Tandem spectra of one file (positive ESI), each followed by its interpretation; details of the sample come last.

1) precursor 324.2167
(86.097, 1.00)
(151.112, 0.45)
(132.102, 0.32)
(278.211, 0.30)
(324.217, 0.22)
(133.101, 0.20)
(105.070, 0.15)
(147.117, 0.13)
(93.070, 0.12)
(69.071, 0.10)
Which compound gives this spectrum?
Neutral formula C18H29NO4 ([M+H]+); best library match JA-L-Ile, SMILES CCC=CCC1C(=O)CCC1CC(=O)NC(C(=O)O)C(C)CC. Regioisomers cannot be ruled out by MS2. Compound class: Carboxylic acids and derivatives. Collision energy 27.5.
Annotated peaks: 69.071 C5H9+; 86.097 C5H12N+; 93.070 C7H9+; 105.070 C8H9+; 132.102 C6H14NO2+; 133.101 C10H13+; 147.117 C11H15+; 151.112 C10H15O+; 278.211 C17H28NO2+ (CH2O2 lost); 324.217 precursor

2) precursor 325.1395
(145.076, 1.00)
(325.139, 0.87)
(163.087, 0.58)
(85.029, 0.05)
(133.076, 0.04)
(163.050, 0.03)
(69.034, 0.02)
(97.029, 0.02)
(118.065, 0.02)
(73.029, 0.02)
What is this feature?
Ion C15H21N2O6+, likely [M+H]+ of C15H20N2O6; structure open. Likely class: Organooxygen compounds. Collision energy 27.5.
Possible structures for C15H20N2O6 [M+H]+ (probability): 14% Cc1ccc2nc(COC3OC(CO)C(O)C(O)C3O)[nH]c2c1 (in silico); 86% not listed
Annotated peaks: 85.029 C4H5O2+; 145.076 C9H9N2+; 163.087 C9H11N2O+; 325.139 precursor

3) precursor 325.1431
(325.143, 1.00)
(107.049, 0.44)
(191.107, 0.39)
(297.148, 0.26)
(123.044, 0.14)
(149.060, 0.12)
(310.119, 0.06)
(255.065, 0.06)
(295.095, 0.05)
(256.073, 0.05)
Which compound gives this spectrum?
Composition C20H21O4+; not identified further. Collision energy 27.5.
Annotated peaks: 107.049 C7H7O+; 123.044 C7H7O2+; 149.060 C9H9O2+; 191.107 C12H15O2+; 255.065 C15H11O4+ (C5H10 lost); 256.073 C15H12O4+•; 297.148 C19H21O3+ (CO lost); 310.119 C19H18O4+•; 325.143 precursor

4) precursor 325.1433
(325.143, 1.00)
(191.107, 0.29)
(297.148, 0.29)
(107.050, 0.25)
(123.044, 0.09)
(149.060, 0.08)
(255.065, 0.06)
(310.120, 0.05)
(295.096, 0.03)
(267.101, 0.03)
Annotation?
Composition C20H21O4+; not identified further. Collision energy 27.5.
Annotated peaks: 107.050 C7H7O+; 123.044 C7H7O2+; 149.060 C9H9O2+; 191.107 C12H15O2+; 255.065 C15H11O4+ (C5H10 lost); 267.101 C17H15O3+ (C3H6O lost); 297.148 C19H21O3+ (CO lost); 310.120 C19H18O4+•; 325.143 precursor

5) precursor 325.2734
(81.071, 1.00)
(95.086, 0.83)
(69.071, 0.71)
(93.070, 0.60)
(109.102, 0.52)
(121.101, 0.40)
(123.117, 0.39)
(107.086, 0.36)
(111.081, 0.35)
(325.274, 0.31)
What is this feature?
Composition C20H37O3+; not identified further. Collision energy 27.5.
Annotated peaks: 69.071 C5H9+; 81.071 C6H9+; 93.070 C7H9+; 95.086 C7H11+; 107.086 C8H11+; 109.102 C8H13+; 111.081 C7H11O+; 121.101 C9H13+; 123.117 C9H15+; 325.274 precursor

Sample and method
Source given for the study: Lespedeza thunbergii subsp. Formosa
Acquired on: Q Exactive
Dataset: Reference metabolome of Lespedeza thunbergii subsp. Formosa, several tissues, redundant spectra removed
